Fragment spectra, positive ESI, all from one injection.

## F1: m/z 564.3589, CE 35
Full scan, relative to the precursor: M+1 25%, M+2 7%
89.0594(100)[C4H9O2+] 133.0855(67)[C6H13O3+] 177.1118(16)[C8H17O4+] 87.0437(13)[C4H7O2+] 547.3316(8)[C24H51O13+ (NH3 lost)] 221.1379(5)[C10H21O5+] 564.3589(4)[C24H54NO13+ (precursor)] 131.0700(4)[C6H11O3+] 544.9203(2) 265.1638(2)[C12H25O6+] 486.1068(2) 309.1908(2)[C14H29O7+]
Call: [M+NH4]+ of C24H50O13. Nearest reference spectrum dodecaethylene glycol, OCCOCCOCCOCCOCCOCCOCCOCCOCCOCCOCCOCCO; the fit is partial, so an isomer is as likely. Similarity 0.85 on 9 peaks. Observed at 408 s.

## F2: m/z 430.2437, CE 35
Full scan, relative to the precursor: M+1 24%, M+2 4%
216.1228(100)[C10H18NO4+] 159.0650(34)[C7H11O4+] 123.1167(29)[C9H15+] 115.0388(19)[C5H7O3+] 430.2429(14)[C21H36NO8+ (precursor)] 99.0439(12)[C5H7O2+] 81.0698(12)[C6H9+] 102.0912(11)[C5H12NO+] 84.0806(10)[C5H10N+] 176.0916(4)[C7H14NO4+] 242.1387(4) 95.0854(2)
Call: Composition C21H36NO8+; not identified further. Likely class: Carboxylic acids and derivatives. Observed at 408 s.

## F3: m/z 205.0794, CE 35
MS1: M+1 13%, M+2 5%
164.0401(100)[C8H8N2S+•] 106.0649(15)[C7H8N+ (C4H5NS lost)] 205.0792(15)[C11H13N2S+ (precursor)] 163.0322(10)[C8H7N2S+ (C3H6 lost)] 131.0602(6)[C8H7N2+ (C3H6S lost)] 80.9448(4) 41.0384(2)
Call: C11H13N2S+; most likely C11H12N2S as [M+H]+. No structure assigned. Observed at 410 s.
Chance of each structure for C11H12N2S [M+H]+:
  6-methyl-2-prop-2-enylsulfanyl-1H-benzimidazole, C=CCSc1nc2ccc(C)cc2[nH]1 0.21
  4-methyl-2-prop-2-enylsulfanyl-1H-benzimidazole, C=CCSc1nc2c(C)cccc2[nH]1 0.04
  something else 0.75

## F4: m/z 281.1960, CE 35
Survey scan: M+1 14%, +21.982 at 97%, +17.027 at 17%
59.0489(100)[C3H7O+] 89.0594(44)[C4H9O2+ (C9H20O4 lost)] 103.0750(14)[C5H11O2+ (C8H18O4 lost)] 147.1010(9)[C7H15O3+ (C6H14O3 lost)] 87.0438(5)[C4H7O2+ (C9H22O4 lost)] 101.0595(5)[C5H9O2+ (C8H20O4 lost)] 84.9595(3) 232.9945(2) 84.8762(2) 108.0884(2)
Call: C13H29O6+; most likely C13H28O6 as [M+H]+. No structure assigned. Likely class: Organooxygen compounds. Observed at 411 s.

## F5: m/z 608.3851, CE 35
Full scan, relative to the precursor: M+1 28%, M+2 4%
89.0593(100)[C4H9O2+] 133.0854(65)[C6H13O3+] 177.1117(22)[C8H17O4+] 87.0437(16)[C4H7O2+] 591.3588(7) 221.1377(6)[C10H21O5+] 608.3817(5)[C26H58NO14+ (precursor)] 131.0698(4) 309.1912(3) 107.0967(3) 214.0258(3) 211.0948(3) 64.9202(3) 350.0286(3) 503.8075(3)
Call: [M+NH4]+ of C26H54O14. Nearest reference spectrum HO-PEG13-OH, C(COCCOCCO)OCCOCCOCCOCCOCCOCCOCCOCCOCCOCCO; the fit is partial, so an isomer is as likely. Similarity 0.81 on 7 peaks. Observed at 412 s.

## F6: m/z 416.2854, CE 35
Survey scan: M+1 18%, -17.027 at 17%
89.0594(100)[C4H9O2+] 133.0855(60)[C6H13O3+] 59.0489(18)[C3H7O+] 177.1117(11)[C8H17O4+] 87.0438(9)[C4H7O2+] 147.1011(8)[C7H15O3+] 103.0749(7)[C5H11O2+] 399.2573(5)[C18H39O9+ (NH3 lost)] 191.1272(5)[C9H19O4+] 235.1535(3) 131.0699(3) 195.1224(3)
Call: C18H42NO9+; most likely C18H38O9 as [M+NH4]+. No structure assigned. Likely class: Organooxygen compounds. Observed at 412 s.
Chance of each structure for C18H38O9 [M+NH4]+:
  CC(O)COC(C)COCCOCCOCCOCCOCCOCCO (in silico) 0.13
  COCCOCCOCCOCCOCCOCCOCCOCCCO 0.05
  COCCOCCOCCOCCOCCOCCOCCOCCOC 0.05
  CC(CO)OCC(C)OCCOCCOCCOCCOCCOCCO (in silico) 0.03
  something else 0.74

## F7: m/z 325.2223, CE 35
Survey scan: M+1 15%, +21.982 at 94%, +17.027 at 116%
89.0594(100)[C4H9O2+] 59.0489(92)[C3H7O+] 103.0750(21)[C5H11O2+] 133.0854(19)[C6H13O3+ (C9H20O4 lost)] 147.1012(16)[C7H15O3+ (C8H18O4 lost)] 87.0438(9)[C4H7O2+] 101.0594(8)[C5H9O2+] 64.0967(5) 78.8864(4) 296.9533(4) 203.7937(4)
Call: C15H33O7+; most likely C15H32O7 as [M+H]+. No structure assigned. Likely class: Organooxygen compounds. Observed at 418 s.
Chance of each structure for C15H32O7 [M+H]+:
  OCCCOCCCOCCCOCCOCCOCCO (in silico) 0.06
  CCOCCOCCOCCOCCOCCOCCOC 0.05
  COCCOCCCOCCOCCOCCOCCOC (in silico) 0.03
  something else 0.86

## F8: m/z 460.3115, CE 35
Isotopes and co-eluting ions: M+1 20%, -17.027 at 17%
89.0594(100)[C4H9O2+] 133.0854(67)[C6H13O3+] 177.1118(13)[C8H17O4+] 59.0489(12)[C3H7O+] 87.0438(10)[C4H7O2+] 147.1012(8)[C7H15O3+] 191.1272(5)[C9H19O4+] 103.0750(5)[C5H11O2+] 443.2837(4)[C20H43O10+ (NH3 lost)] 235.1539(4) 131.0699(3) 221.1380(2) 239.1483(2) 175.0961(2)
Call: C20H46NO10+; most likely C20H42O10 as [M+NH4]+. No structure assigned. Likely class: Organooxygen compounds. Observed at 418 s.
Chance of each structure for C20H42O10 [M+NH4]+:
  CC(O)COC(C)COCCOCCOCCOCCOCCOCCOCCO (in silico) 0.09
  CC(CO)OCC(C)OCCOCCOCCOCCOCCOCCOCCO (in silico) 0.06
  something else 0.85

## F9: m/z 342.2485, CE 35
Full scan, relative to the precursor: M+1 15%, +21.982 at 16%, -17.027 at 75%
89.0593(100)[C4H9O2+] 59.0489(66)[C3H7O+] 103.0749(27)[C5H11O2+] 133.0855(24)[C6H13O3+] 147.1010(19)[C7H15O3+ (C8H21NO4 lost)] 191.1273(9) 87.0438(8)[C4H7O2+] 101.0595(5)[C5H9O2+] 314.3680(5) 161.1166(4)[C8H17O3+ (C7H19NO4 lost)] 308.0528(4) 310.9060(4) 239.1136(4) 77.1042(4) 169.9389(4)
Call: C15H36NO7+; most likely C15H32O7 as [M+NH4]+. No structure assigned. Likely class: Organooxygen compounds. Observed at 419 s.
Chance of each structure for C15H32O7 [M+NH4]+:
  CCOCCOCCOCCOCCOCCOCCOC 0.11
  COCCOCCCOCCOCCOCCOCCOC (in silico) 0.08
  OCCCOCCCOCCCOCCOCCOCCO (in silico) 0.03
  something else 0.78

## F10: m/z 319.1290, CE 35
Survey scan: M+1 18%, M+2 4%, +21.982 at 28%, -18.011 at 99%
241.0967(100)[C14H13N2O2+ (C2H6O3 lost)] 283.1073(63)[C16H15N2O3+ (2 H2O lost)] 226.0733(47)[C13H10N2O2+•] 256.0962(40)[C15H14NO3+ (CH5NO2 lost)] 213.1021(23)[C13H13N2O+ (C3H6O4 lost)] 229.0968(23)[C13H13N2O2+ (C3H6O3 lost)] 212.0940(15)[C13H12N2O+•] 55.0177(14)[C3H3O+] 67.0539(13)[C5H7+] 255.1132(13) 198.0779(13)[C12H10N2O+•] 301.1187(12) 164.0702(11)[C9H10NO2+ (C7H9NO3 lost)] 200.1064(11)[C13H14NO+ (C3H5NO4 lost)] 240.0887(10)[C14H12N2O2+•] 162.0547(10)[C9H8NO2+ (C7H11NO3 lost)] 138.0547(10)[C7H8NO2+ (C9H11NO3 lost)] 210.0899(10)[C14H12NO+ (C2H7NO4 lost)]
Call: C16H19N2O5+; most likely C16H18N2O5 as [M+H]+. No structure assigned. Observed at 422 s.
Chance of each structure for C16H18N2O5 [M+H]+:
  C=CC1=C(C)C(=O)NC1(O)C=C1NC(=O)C(CCC(=O)O)=C1C 0.19
  C=CC1=C(C)C(=O)NC1=CC1(O)NC(=O)C(CCC(=O)O)=C1C 0.08
  C=CC1=C(C)C(O)(C=C2NC(=O)C(CCC(=O)O)=C2C)NC1=O 0.06
  something else 0.67

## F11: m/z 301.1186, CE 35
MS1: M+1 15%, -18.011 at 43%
241.0968(100)[C14H13N2O2+ (C2H4O2 lost)] 283.1070(53)[C16H15N2O3+ (H2O lost)] 226.0734(42)[C13H10N2O2+•] 255.1121(28)[C15H15N2O2+ (CH2O2 lost)] 213.1016(26)[C13H13N2O+ (C3H4O3 lost)] 90.0183(25)[C2H4NO3+] 227.1178(22)[C14H15N2O+ (C2H2O3 lost)] 55.0176(21)[C3H3O+] 212.0945(18)[C13H12N2O+•] 229.0969(18)[C13H13N2O2+ (C3H4O2 lost)] 240.0892(18)[C14H12N2O2+•] 89.0594(16) 198.0783(13)[C12H10N2O+•] 211.0856(12)[C13H11N2O+ (C3H6O3 lost)] 67.0541(12)[C5H7+] 256.0970(11)[C15H14NO3+ (CH3NO lost)] 87.0439(9)[C4H7O2+] 199.1230(8)[C13H15N2+ (C3H2O4 lost)]
Call: C16H17N2O4+; most likely C16H16N2O4 as [M+H]+. No structure assigned. Observed at 422 s.
Chance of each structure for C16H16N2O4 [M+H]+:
  C=CC1=C(C)C(=CC2=NC(=O)C(CCC(=O)O)=C2C)NC1=O 0.15
  something else 0.85

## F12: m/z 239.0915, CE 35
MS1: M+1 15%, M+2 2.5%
45.0333(100)[C2H5O+ (C10H10O4 lost)] 179.0698(93)[C10H11O3+ (C2H4O2 lost)] 193.0855(75)[C11H13O3+ (CH2O2 lost)] 91.0539(41)[C7H7+ (C5H8O5 lost)] 89.0594(40)[C4H9O2+ (C8H6O3 lost)] 105.0695(30)[C8H9+ (C4H6O5 lost)] 55.0176(30)[C3H3O+ (C9H12O4 lost)] 93.0696(25)[C7H9+ (C5H6O5 lost)] 165.0542(21)[C9H9O3+ (C3H6O2 lost)] 43.0177(21)[C2H3O+ (C10H12O4 lost)] 79.0539(17)[C6H7+ (C6H8O5 lost)] 69.0332(15)[C4H5O+ (C8H10O4 lost)] 119.0487(15)[C8H7O+ (C4H8O4 lost)] 147.0800(14)[C10H11O+ (C2H4O4 lost)] 133.0644(13)[C9H9O+ (C3H6O4 lost)] 119.0851(13)[C9H11+ (C3H4O5 lost)] 239.0910(13)[C12H15O5+ (precursor)] 133.0855(11)
Call: C12H15O5+; most likely C12H14O5 as [M+H]+. No structure assigned. Observed at 422 s.
Chance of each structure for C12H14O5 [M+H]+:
  3-carboxy-4-methyl-5-propylene-2-furanpropanoic acid, CC=Cc1oc(CCC(=O)O)c(C(=O)O)c1C 0.16
  CC1OC(=O)CCC12CC1CC2C(=O)OC1=O 0.06
  3,4-dimethyl-5-carboxyethyl-2-furanacrylic acid, Cc1c(C=CC(=O)O)oc(CCC(=O)O)c1C 0.04
  something else 0.74

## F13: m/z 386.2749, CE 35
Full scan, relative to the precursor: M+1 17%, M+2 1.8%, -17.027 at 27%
89.0594(100)[C4H9O2+] 133.0855(56)[C6H13O3+] 59.0489(42)[C3H7O+] 147.1012(22)[C7H15O3+] 103.0749(18)[C5H11O2+] 191.1273(8)[C9H19O4+ (C8H21NO4 lost)] 87.0438(8)[C4H7O2+] 369.2472(5)[C17H37O8+ (NH3 lost)] 177.1117(5)[C8H17O4+] 101.0593(4) 205.1428(3) 161.1167(3) 209.1380(2) 235.1532(2)
Call: C17H40NO8+; most likely C17H36O8 as [M+NH4]+. No structure assigned. Likely class: Organooxygen compounds. Observed at 424 s.

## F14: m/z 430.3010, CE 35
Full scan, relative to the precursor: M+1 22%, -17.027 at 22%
89.0594(100)[C4H9O2+] 133.0855(41)[C6H13O3+] 59.0489(38)[C3H7O+] 147.1012(22)[C7H15O3+] 103.0750(19)[C5H11O2+] 191.1273(11)[C9H19O4+] 101.0594(9)[C5H9O2+] 87.0437(8)[C4H7O2+] 413.2734(6)[C19H41O9+ (NH3 lost)] 177.1117(6)[C8H17O4+] 205.1430(4) 235.1538(3) 253.1638(2)
Call: C19H44NO9+; most likely C19H40O9 as [M+NH4]+. No structure assigned. Likely class: Organooxygen compounds. Observed at 427 s.

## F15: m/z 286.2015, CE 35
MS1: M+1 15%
85.0281(100)[C4H5O2+] 60.0805(7)[C3H10N+] 286.2010(7)[C15H28NO4+ (precursor)] 55.0540(4) 97.1009(3) 227.1276(2)
Call: Composition C15H28NO4+; not identified further. Likely class: Fatty Acyls. Observed at 430 s.

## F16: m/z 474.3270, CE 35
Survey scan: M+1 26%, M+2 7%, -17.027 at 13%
89.0594(100)[C4H9O2+] 133.0855(51)[C6H13O3+] 59.0489(31)[C3H7O+] 147.1012(22)[C7H15O3+] 103.0750(16)[C5H11O2+] 87.0438(13)[C4H7O2+] 191.1273(12)[C9H19O4+] 101.0594(10)[C5H9O2+] 177.1117(9)[C8H17O4+] 235.1536(5)[C11H23O5+] 457.2994(4)[C21H45O10+ (NH3 lost)] 249.1690(4) 221.1382(3) 253.1637(2) 293.1958(2) 131.0699(2) 205.1427(2) 73.0282(2)
Call: C21H48NO10+; most likely C21H44O10 as [M+NH4]+. No structure assigned. Likely class: Organooxygen compounds. Observed at 431 s.
Chance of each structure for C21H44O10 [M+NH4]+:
  CCOCCOCCOCCOCCOCCOCCOCCOCCOCCOC 0.12
  something else 0.88

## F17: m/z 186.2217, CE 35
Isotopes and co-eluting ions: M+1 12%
57.0697(100)[C4H9+ (C8H19N lost)] 41.0384(52)[C3H5+ (C9H23N lost)] 131.1621(47) 58.0730(46) 74.0962(36)[C4H12N+ (C8H16 lost)] 42.0418(24) 130.1588(22)[C8H20N+ (C4H8 lost)] 55.9342(22) 75.0995(17) 72.9369(11) 80.0492(8) 40.0261(8) 90.9474(6) 56.9420(6) 44.0493(5)[C2H6N+ (C10H22 lost)] 160.0868(5) 72.0806(5)[C4H10N+ (C8H18 lost)] 113.9634(4)
Call: Composition C12H28N+; not identified further. Likely class: Organonitrogen compounds. Observed at 435 s.

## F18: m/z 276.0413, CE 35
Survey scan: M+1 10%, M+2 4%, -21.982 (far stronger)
148.0388(100)[C8H6NO2+ (C2H5N2NaOS lost)] 154.9089(52) 64.9576(49) 137.0829(47)[C8H11NO+•]
Call: C10H11N3NaO3S+; most likely C10H11N3O3S as [M+Na]+. No structure assigned. Likely class: Benzene and substituted derivatives. This ion alone may not settle the call. Observed at 435 s.

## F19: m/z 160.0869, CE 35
80.0492(100)[C5H6N+ (C4H4N2 lost)] 160.0867(86)[C9H10N3+ (precursor)] 107.0601(50)[C6H7N2+ (C3H3N lost)] 143.0600(5)[C9H7N2+ (NH3 lost)] 133.0759(3)[C8H9N2+ (HCN lost)] 55.9342(3) 72.9370(3) 119.0602(3) 56.9347(3) 133.0632(2) 116.0493(2)[C8H6N+ (CH4N2 lost)] 78.9494(2) 114.9711(2) 63.0228(2)[C5H3+ (C4H7N3 lost)]
Call: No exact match. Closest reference: 6-Aminoindazole, Nc1ccc2c[nH]nc2c1 ([M+H]+ 134.0713), shifted by +26.0157 (+C2H2). 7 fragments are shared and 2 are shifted. That gives C9H9N3 ([M+H]+). The scaffold is a hypothesis. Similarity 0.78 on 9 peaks. Observed at 435 s.

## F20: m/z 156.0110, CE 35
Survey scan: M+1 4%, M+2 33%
65.0383(100)[C5H5+ (CHNO2S lost)] 92.0491(76)[C6H6N+ (O2S lost)] 108.0440(33)[C6H6NO+ (OS lost)] 80.0491(18)[C5H6N+ (CO2S lost)] 110.0596(16) 58.0649(6) 72.9368(5) 73.9373(2) 43.0177(2)
Call: Composition C6H6NO2S+; not identified further. Likely class: Benzene and substituted derivatives. May be an in-source fragment. Observed at 435 s.

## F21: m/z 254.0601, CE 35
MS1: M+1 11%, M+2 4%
92.0491(100)[C6H6N+ (C4H6N2O3S lost)] 108.0440(92)[C6H6NO+ (C4H6N2O2S lost)] 158.0067(37) 93.0570(36)[C6H7N+•] 99.0549(28)[C4H7N2O+ (C6H5NO2S lost)] 110.0596(14)[C6H8NO+ (C4H4N2O2S lost)] 65.0383(13)[C5H5+ (C5H7N3O3S lost)] 109.0473(11) 147.0791(8) 93.0524(6) 160.0865(6)[C9H10N3+ (CH2O3S lost)] 156.0105(4)[C6H6NO2S+ (C4H6N2O lost)] 107.0603(4)[C6H7N2+ (C4H5NO3S lost)] 122.8859(4) 59.9393(4) 196.2499(4) 59.9531(4) 94.0646(4)
Call: C10H12N3O3S+; most likely C10H11N3O3S as [M+H]+. No structure assigned. Likely class: Benzene and substituted derivatives. Observed at 435 s.

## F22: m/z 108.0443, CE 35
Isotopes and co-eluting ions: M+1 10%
80.0491(100)[C5H6N+ (CO lost)] 108.0440(43)[C6H6NO+ (precursor)] 53.0384(26)[C4H5+ (C2HNO lost)]
Call: Composition C6H6NO+; not identified further. May be an in-source fragment. Observed at 435 s.

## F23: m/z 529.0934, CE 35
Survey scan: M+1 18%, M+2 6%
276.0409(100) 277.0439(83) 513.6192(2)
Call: C20H22N6NaO6S2+; most likely C10H11N3O3S as [2M+Na]+. No structure assigned. Likely class: Benzene and substituted derivatives. This ion alone may not settle the call. Observed at 436 s.

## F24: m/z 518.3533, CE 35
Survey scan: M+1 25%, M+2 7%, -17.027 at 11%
89.0594(100)[C4H9O2+] 133.0855(70)[C6H13O3+] 59.0489(22)[C3H7O+] 147.1012(15)[C7H15O3+] 177.1117(15)[C8H17O4+] 103.0750(12)[C5H11O2+] 87.0438(11)[C4H7O2+] 191.1273(10)[C9H19O4+] 101.0594(8)[C5H9O2+] 501.3258(6)[C23H49O11+ (NH3 lost)] 235.1538(6)[C11H23O5+] 518.3519(3)[C23H52NO11+ (precursor)] 279.1793(3) 131.0699(3) 175.0961(3) 249.1692(3) 104.1068(3) 205.1431(3)
Call: C23H52NO11+; most likely C23H48O11 as [M+NH4]+. No structure assigned. Likely class: Organooxygen compounds. Observed at 436 s.

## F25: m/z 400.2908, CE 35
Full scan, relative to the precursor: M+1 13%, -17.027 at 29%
59.0489(100)[C3H7O+] 89.0594(67)[C4H9O2+] 103.0750(39)[C5H11O2+] 147.1012(22)[C7H15O3+] 133.0855(16)[C6H13O3+] 205.1430(11)[C10H21O4+ (C8H21NO4 lost)] 161.1166(9)[C8H17O3+] 101.0594(7)[C5H9O2+] 191.1273(6)[C9H19O4+] 87.0437(5)[C4H7O2+] 117.0542(5)[C5H9O3+] 383.2632(5)[C18H39O8+ (NH3 lost)] 223.1536(4) 57.0334(3) 267.1789(2) 325.2220(2) 179.1274(2)
Call: C18H42NO8+; most likely C18H38O8 as [M+NH4]+. No structure assigned. Likely class: Organooxygen compounds. Observed at 438 s.

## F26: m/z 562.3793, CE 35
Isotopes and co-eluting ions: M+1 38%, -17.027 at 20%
89.0594(100)[C4H9O2+] 133.0855(60)[C6H13O3+] 147.1012(14)[C7H15O3+] 87.0438(12)[C4H7O2+] 177.1116(10)[C8H17O4+] 103.0750(10)[C5H11O2+] 235.1538(6)[C11H23O5+] 191.1275(6)[C9H19O4+] 101.0594(5)[C5H9O2+] 562.3760(4)[C25H56NO12+ (precursor)] 129.0904(4) 279.1793(4) 138.9031(3) 178.0750(3) 131.0699(3) 103.0916(2)
Call: C25H56NO12+; most likely C25H52O12 as [M+NH4]+. No structure assigned. Likely class: Organooxygen compounds. Observed at 439 s.
Chance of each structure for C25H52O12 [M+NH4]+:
  CC(C)OCCOCCOCCOCCOCCOCCOCCOCCOCCOCCOCCO 0.06
  CCOCCOCCOCCOCCOCCOCCOCCOCCOCCOCCOCCOC 0.05
  CC(COCCOCCOCCOCCOCCO)OCC(C)OCC(C)OCCOCCOCCO (in silico) 0.04
  something else 0.85

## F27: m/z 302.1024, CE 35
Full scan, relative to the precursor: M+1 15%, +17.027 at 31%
162.0545(100)[C9H8NO2+ (C7H8O3 lost)] 256.0962(68)[C15H14NO3+ (CH2O2 lost)] 302.1020(37)[C16H16NO5+ (precursor)] 228.1013(24)[C14H14NO2+ (C2H2O3 lost)] 200.1063(23)[C13H14NO+ (C3H2O4 lost)] 214.0854(20)[C13H12NO2+ (C3H4O3 lost)] 136.0755(17)[C8H10NO+ (C8H6O4 lost)] 256.1130(13) 148.0753(12)[C9H10NO+ (C7H6O4 lost)] 72.0309(10) 216.0736(9) 83.9411(9) 266.2107(9)
Call: C16H16NO5+; most likely C16H15NO5 as [M+H]+. No structure assigned. Observed at 439 s.

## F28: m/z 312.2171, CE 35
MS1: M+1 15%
85.0281(100)[C4H5O2+] 123.1164(34)[C9H15+ (C8H15NO4 lost)] 81.0695(16)[C6H9+] 60.0805(10)[C3H10N+] 312.2164(10)[C17H30NO4+ (precursor)] 67.0539(7)[C5H7+] 151.1115(4) 253.1420(3) 133.1005(3) 93.0696(3) 129.0043(2)
Call: [M+H]+ of CAR 10:2, C17H29NO4 (rule-based lipid annotation). Observed at 441 s.

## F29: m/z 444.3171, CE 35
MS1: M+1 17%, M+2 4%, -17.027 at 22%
89.0594(100)[C4H9O2+] 59.0489(57)[C3H7O+] 133.0855(36)[C6H13O3+] 147.1011(28)[C7H15O3+] 103.0750(27)[C5H11O2+] 191.1273(12)[C9H19O4+] 101.0593(11)[C5H9O2+] 87.0437(9)[C4H7O2+] 427.2890(7)[C20H43O9+ (NH3 lost)] 205.1428(7)[C10H21O4+] 161.1167(5)[C8H17O3+] 249.1694(4) 235.1538(4) 293.1962(3) 267.1797(2) 177.1117(2)
Call: C20H46NO9+; most likely C20H42O9 as [M+NH4]+. No structure assigned. Likely class: Organooxygen compounds. Observed at 445 s.

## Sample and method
Sample origin: Homo sapiens
Instrument: Thermo Orbitrap Fusion Lumos Tribrid
This injection: method: reversed-phase positive; clinical group: leukemia, long-term responder to CD19 CAR T therapy; time: day 28 after CAR T infusion; material: bone marrow serum; treatment: CD19 CAR T cell therapy; sample source: Bone marrow serum
Dataset: Immunometabolic determinants of long-term response in bone marrow of the leukemia patients receiving CD19 CAR T cell therapy
